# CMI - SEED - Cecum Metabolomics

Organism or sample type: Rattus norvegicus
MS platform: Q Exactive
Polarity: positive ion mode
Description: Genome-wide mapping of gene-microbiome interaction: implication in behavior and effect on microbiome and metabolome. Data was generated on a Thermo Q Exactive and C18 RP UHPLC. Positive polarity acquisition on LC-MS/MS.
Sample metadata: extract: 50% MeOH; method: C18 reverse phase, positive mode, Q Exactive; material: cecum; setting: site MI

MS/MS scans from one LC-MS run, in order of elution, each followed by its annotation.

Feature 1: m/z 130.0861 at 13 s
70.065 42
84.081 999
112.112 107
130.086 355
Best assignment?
C6H12NO2+; most likely C6H11NO2 as [M+H]+. No structure assigned.
Ranked candidates for C6H11NO2 [M+H]+: 35% Pipecolic acid, O=C(O)C1CCCCN1; 4% N-Methyl-L-proline, CN1CCCC1C(=O)O; 61% something else
Peak assignments: 130.086: C6H12NO2+ (precursor); 84.081: C5H10N+ loss of CH2O2; 70.065: C4H8N+ loss of C2H4O2

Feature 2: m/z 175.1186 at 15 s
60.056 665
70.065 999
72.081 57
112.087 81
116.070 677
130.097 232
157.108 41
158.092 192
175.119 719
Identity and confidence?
Putatively Arginine (C6H14N4O2, [M+H]+): N=C(N)NCCCC(N)C(=O)O.
Peak assignments: 175.119: C6H15N4O2+ (precursor); 158.092: C6H12N3O2+ loss of NH3; 157.108: C6H13N4O+ loss of H2O; 130.097: C5H12N3O+ loss of CH3NO; 116.070: C5H10NO2+ (*CCCC(N)C(=O)O); 112.087: C5H10N3+ loss of CH5NO2; 72.081: C4H10N+; 70.065: C4H8N+

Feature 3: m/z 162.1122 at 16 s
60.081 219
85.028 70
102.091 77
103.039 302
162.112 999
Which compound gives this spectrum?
Ion formula C7H16NO3+; adduct and structure open.
Peak assignments: 162.112: C7H16NO3+ (precursor); 103.039: C4H7O3+ loss of C3H9N; 102.091: C5H12NO+ loss of C2H4O2; 85.028: C4H5O2+ loss of C3H11NO; 60.081: C3H10N+

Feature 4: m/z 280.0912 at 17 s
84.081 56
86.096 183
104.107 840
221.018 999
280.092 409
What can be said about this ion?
Glycero-3-phosphocholine, C[N+](C)(C)CCOP(=O)([O-])OCC(O)CO; C8H20NO6P, [M+Na]+. No standard was run.
Ranked candidates for C8H20NO6P [M+Na]+: 98% Glycero-3-phosphocholine, C[N+](C)(C)CCOP(=O)([O-])OCC(O)CO; 2% something else
Peak assignments: 280.092: C8H20NNaO6P+ (precursor); 221.018: C5H11NaO6P+ (*CCOP(=O)([O-])OCC(O)CO); 104.107: C5H14NO+ choline; 86.096: C5H12N+; 84.081: C5H10N+

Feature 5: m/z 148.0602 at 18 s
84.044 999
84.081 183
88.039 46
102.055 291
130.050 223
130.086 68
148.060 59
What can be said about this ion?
Level 2: glutamic acid | C5H9NO4 | [M+H]+ | NC(CCC(=O)O)C(=O)O Isomers are not excluded.
Peak assignments: 148.060: C5H10NO4+ (precursor); 130.050: C5H8NO3+ loss of H2O; 102.055: C4H8NO2+ loss of CH2O2; 84.044: C4H6NO+ loss of CH2O2 + H2O

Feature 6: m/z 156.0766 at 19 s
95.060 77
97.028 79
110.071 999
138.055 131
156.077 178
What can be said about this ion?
Ion formula C6H10N3O2+; adduct and structure open. May be an in-source fragment.
Peak assignments: 156.077: C6H10N3O2+ (precursor); 110.071: C5H8N3+ loss of CH2O2; 97.028: C5H5O2+ loss of CH5N3; 95.060: C5H7N2+ loss of CH3NO2

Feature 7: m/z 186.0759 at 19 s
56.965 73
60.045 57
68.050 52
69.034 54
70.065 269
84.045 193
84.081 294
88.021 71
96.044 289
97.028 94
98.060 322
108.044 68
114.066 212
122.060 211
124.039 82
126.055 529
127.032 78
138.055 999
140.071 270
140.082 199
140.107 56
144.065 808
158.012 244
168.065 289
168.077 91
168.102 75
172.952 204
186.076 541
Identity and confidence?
Ion formula C8H12NO4+; adduct and structure open.
Peak assignments: 186.076: C8H12NO4+ (precursor); 168.065: C8H10NO3+ loss of H2O; 144.065: C6H10NO3+ loss of C2H2O; 140.071: C7H10NO2+ loss of CH2O2; 138.055: C7H8NO2+ loss of CH4O2; 126.055: C6H8NO2+ loss of C2H4O2; 124.039: C6H6NO2+ loss of C2H6O2; 122.060: C7H8NO+ loss of CH2O2 + H2O; 108.044: C6H6NO+ loss of C2H6O3; 98.060: C5H8NO+ loss of C3H4O3; 97.028: C5H5O2+ loss of C3H7NO2; 96.044: C5H6NO+ loss of C3H6O3; 84.081: C5H10N+; 84.045: C4H6NO+; 70.065: C4H8N+; 69.034: C4H5O+; 68.050: C4H6N+; 60.045: C2H6NO+

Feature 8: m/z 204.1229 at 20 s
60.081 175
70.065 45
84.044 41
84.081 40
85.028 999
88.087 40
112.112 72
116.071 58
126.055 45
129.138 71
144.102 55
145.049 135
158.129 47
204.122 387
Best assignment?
Ion formula C9H18NO4+; adduct and structure open.
Peak assignments: 204.122: C9H18NO4+ (precursor); 145.049: C6H9O4+ loss of C3H9N; 144.102: C7H14NO2+ loss of C2H4O2; 126.055: C6H8NO2+ loss of C3H10O2; 116.071: C5H10NO2+ loss of C4H8O2; 112.112: C7H14N+ loss of C2H4O4; 85.028: C4H5O2+; 84.081: C5H10N+; 84.044: C4H6NO+; 70.065: C4H8N+; 60.081: C3H10N+

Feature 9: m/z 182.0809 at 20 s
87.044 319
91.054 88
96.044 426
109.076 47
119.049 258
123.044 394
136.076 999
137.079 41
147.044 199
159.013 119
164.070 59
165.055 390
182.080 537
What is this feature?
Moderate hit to Tyrosine, NC(Cc1ccc(O)cc1)C(=O)O; C9H11NO3 as [M+H]+. The formula is firmer than the structure.
Peak assignments: 182.080: C9H12NO3+ (precursor); 165.055: C9H9O3+ loss of NH3; 147.044: C9H7O2+ loss of H2O + NH3; 136.076: C8H10NO+ loss of CH2O2; 123.044: C7H7O2+ loss of C2H5NO; 119.049: C8H7O+ loss of CH5NO2; 91.054: C7H7+ loss of C2H5NO3

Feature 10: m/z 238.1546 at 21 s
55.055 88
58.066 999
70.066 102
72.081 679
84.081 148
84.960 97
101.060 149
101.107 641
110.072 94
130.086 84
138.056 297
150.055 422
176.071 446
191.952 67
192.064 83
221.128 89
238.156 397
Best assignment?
Ion formula C12H20N3O2+; adduct and structure open.
Peak assignments: 238.156: C12H20N3O2+ (precursor); 221.128: C12H17N2O2+ loss of NH3; 150.055: C8H8NO2+ loss of C4H12N2; 138.056: C7H8NO2+; 130.086: C6H12NO2+; 110.072: C5H8N3+; 101.107: C5H13N2+; 101.060: C5H9O2+; 84.081: C5H10N+; 72.081: C4H10N+; 70.066: C4H8N+; 58.066: C3H8N+; 55.055: C4H7+

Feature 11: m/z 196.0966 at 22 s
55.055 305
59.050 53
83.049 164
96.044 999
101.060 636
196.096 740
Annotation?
Ion formula C10H14NO3+; adduct and structure open.
Ranked candidates for C10H13NO3 [M+H]+: 14% 5-(4-oxo-1-pyridinyl)pentanoic acid, O=C(O)CCCCn1ccc(=O)cc1; 3% O=C([O-])CCCC[n+]1cccc(O)c1 (in silico); 83% something else
Peak assignments: 196.096: C10H14NO3+ (precursor); 101.060: C5H9O2+ loss of C5H5NO; 96.044: C5H6NO+; 83.049: C5H7O+; 59.050: C3H7O+; 55.055: C4H7+

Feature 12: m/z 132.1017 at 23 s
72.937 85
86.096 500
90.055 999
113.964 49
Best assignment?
C6H14NO2+; most likely C6H13NO2 as [M+H]+. No structure assigned. Likely class: Carboxylic acids and derivatives.
Ranked candidates for C6H13NO2 [M+H]+: 26% 2-(propan-2-ylamino)propanoic acid, CC(C)NC(C)C(=O)O; 7% Leucine, CC(C)CC(N)C(=O)O; 67% something else
Peak assignments: 90.055: C3H8NO2+ loss of C3H6; 86.096: C5H12N+ loss of CH2O2

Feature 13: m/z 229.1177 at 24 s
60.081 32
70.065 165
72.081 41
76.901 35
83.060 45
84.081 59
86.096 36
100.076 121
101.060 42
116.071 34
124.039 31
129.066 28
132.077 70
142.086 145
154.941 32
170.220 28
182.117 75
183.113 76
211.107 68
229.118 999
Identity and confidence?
Ion formula C10H17N2O4+; adduct and structure open.
Peak assignments: 229.118: C10H17N2O4+ (precursor); 211.107: C10H15N2O3+ loss of H2O; 183.113: C9H15N2O2+ loss of CH2O2; 142.086: C7H12NO2+ loss of C3H5NO2; 129.066: C5H9N2O2+; 124.039: C6H6NO2+; 116.071: C5H10NO2+; 101.060: C5H9O2+; 100.076: C5H10NO+; 86.096: C5H12N+; 84.081: C5H10N+; 83.060: C4H7N2+; 72.081: C4H10N+; 70.065: C4H8N+; 60.081: C3H10N+

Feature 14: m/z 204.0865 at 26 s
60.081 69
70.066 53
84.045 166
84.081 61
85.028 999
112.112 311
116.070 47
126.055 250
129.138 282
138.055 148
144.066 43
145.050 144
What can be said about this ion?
Ion formula C8H14NO5+; adduct and structure open.
Peak assignments: 145.050: C6H9O4+ loss of C2H5NO; 144.066: C6H10NO3+ loss of C2H4O2; 138.055: C7H8NO2+ loss of CH6O3; 126.055: C6H8NO2+ loss of C2H6O3; 116.070: C5H10NO2+ loss of C3H4O3; 85.028: C4H5O2+; 84.081: C5H10N+; 84.045: C4H6NO+; 70.066: C4H8N+; 60.081: C3H10N+

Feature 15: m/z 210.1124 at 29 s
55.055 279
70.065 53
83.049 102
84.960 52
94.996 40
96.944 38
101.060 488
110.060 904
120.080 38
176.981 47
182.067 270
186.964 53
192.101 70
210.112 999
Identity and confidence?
Best ion formula, uncertain: C11H16NO3+.
Peak assignments: 210.112: C11H16NO3+ (precursor); 192.101: C11H14NO2+ loss of H2O; 120.080: C8H10N+ loss of C3H6O3; 110.060: C6H8NO+; 101.060: C5H9O2+; 83.049: C5H7O+; 70.065: C4H8N+; 55.055: C4H7+

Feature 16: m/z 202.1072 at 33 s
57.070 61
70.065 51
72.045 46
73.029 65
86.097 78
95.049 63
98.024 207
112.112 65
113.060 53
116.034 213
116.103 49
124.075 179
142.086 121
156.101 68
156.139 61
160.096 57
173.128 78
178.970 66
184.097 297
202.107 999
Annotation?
Ion formula C9H16NO4+; adduct and structure open.
Peak assignments: 202.107: C9H16NO4+ (precursor); 184.097: C9H14NO3+ loss of H2O; 160.096: C7H14NO3+ loss of C2H2O; 156.101: C8H14NO2+ loss of CH2O2; 142.086: C7H12NO2+ loss of C2H4O2; 124.075: C7H10NO+ loss of C2H6O3; 116.034: C4H6NO3+ loss of C5H10O; 113.060: C6H9O2+ loss of C3H7NO2; 112.112: C7H14N+ loss of C2H2O4; 98.024: C4H4NO2+; 95.049: C6H7O+; 86.097: C5H12N+; 73.029: C3H5O2+; 72.045: C3H6NO+; 70.065: C4H8N+; 57.070: C4H9+

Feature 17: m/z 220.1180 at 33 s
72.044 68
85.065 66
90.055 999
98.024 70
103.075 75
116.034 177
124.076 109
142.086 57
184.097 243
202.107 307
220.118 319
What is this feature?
C9H17NO5, seen as [M+H]+. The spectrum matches pantothenic acid, CC(C)(CO)C(O)C(=O)NCCC(=O)O (MSI level 2).
Peak assignments: 220.118: C9H18NO5+ (precursor); 202.107: C9H16NO4+ loss of H2O; 184.097: C9H14NO3+ loss of 2 H2O; 142.086: C7H12NO2+ loss of C2H6O3; 124.076: C7H10NO+ loss of C2H8O4; 116.034: C4H6NO3+ (*C(=O)NCCC(=O)O); 103.075: C5H11O2+ (*C(O)C(C)(C)CO); 98.024: C4H4NO2+; 90.055: C3H8NO2+; 85.065: C5H9O+; 72.044: C3H6NO+

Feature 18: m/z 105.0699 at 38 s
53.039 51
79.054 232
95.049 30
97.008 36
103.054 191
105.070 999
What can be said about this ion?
Ion formula C8H9+; adduct and structure open.
Peak assignments: 105.070: C8H9+ (precursor); 79.054: C6H7+ loss of C2H2; 53.039: C4H5+ loss of C4H4

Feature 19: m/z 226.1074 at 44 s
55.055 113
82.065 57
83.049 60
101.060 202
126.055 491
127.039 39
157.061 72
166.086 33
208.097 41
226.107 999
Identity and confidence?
Best ion formula, uncertain: C11H16NO4+.
Ranked candidates for C11H15NO4 [M+H]+: 35% 5-(3-hydroxy-2-methyl-4-oxo-1-pyridinyl)pentanoic acid, Cc1c(O)c(=O)ccn1CCCCC(=O)O; 65% something else
Peak assignments: 226.107: C11H16NO4+ (precursor); 208.097: C11H14NO3+ loss of H2O; 166.086: C9H12NO2+ loss of C2H4O2; 127.039: C6H7O3+ loss of C5H9NO; 126.055: C6H8NO2+; 101.060: C5H9O2+; 83.049: C5H7O+; 82.065: C5H8N+; 55.055: C4H7+

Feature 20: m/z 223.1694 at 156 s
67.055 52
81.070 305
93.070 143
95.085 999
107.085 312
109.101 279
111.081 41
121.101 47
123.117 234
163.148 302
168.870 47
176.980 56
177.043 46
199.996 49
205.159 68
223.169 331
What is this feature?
Ion formula C14H23O2+; adduct and structure open.
Peak assignments: 223.169: C14H23O2+ (precursor); 205.159: C14H21O+ loss of H2O; 163.148: C12H19+ loss of C2H4O2; 123.117: C9H15+; 121.101: C9H13+; 111.081: C7H11O+; 109.101: C8H13+; 107.085: C8H11+; 95.085: C7H11+; 93.070: C7H9+; 81.070: C6H9+; 67.055: C5H7+

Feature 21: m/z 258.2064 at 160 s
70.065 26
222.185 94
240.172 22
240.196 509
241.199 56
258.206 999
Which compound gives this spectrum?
C14H28NO3+; most likely C14H27NO3 as [M+H]+. No structure assigned.
Ranked candidates for C14H27NO3 [M+H]+: 21% CC1NC(CCCCCCCC(=O)O)CCC1O; 79% something else
Peak assignments: 258.206: C14H28NO3+ (precursor); 240.196: C14H26NO2+ loss of H2O; 222.185: C14H24NO+ loss of 2 H2O; 70.065: C4H8N+

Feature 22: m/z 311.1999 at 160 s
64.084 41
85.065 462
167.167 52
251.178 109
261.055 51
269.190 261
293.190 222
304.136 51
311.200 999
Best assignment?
Ion formula C21H27O2+; adduct and structure open.
Ranked candidates: 6% CC(=O)C1CCC2C3=CCC4=CC(=O)CCC4(C)C3=CCC12C as [M+H]+; 6% CC(=O)C1CCC2(O)C3C=CC4=CC(=O)CCC4(C)C3CCC12C as [M+H-H2O]+; 3% 12ss-Hydroxy-pregna-4,6-dien-3,20-dion, CC(=O)C1CCC2C3C=CC4=CC(=O)CCC4(C)C3CC(O)C12C as [M+H-H2O]+; 85% something else
Peak assignments: 311.200: C21H27O2+ (precursor); 293.190: C21H25O+ loss of H2O; 269.190: C19H25O+ loss of C2H2O; 251.178: C19H23+ loss of C2H4O2; 85.065: C5H9O+
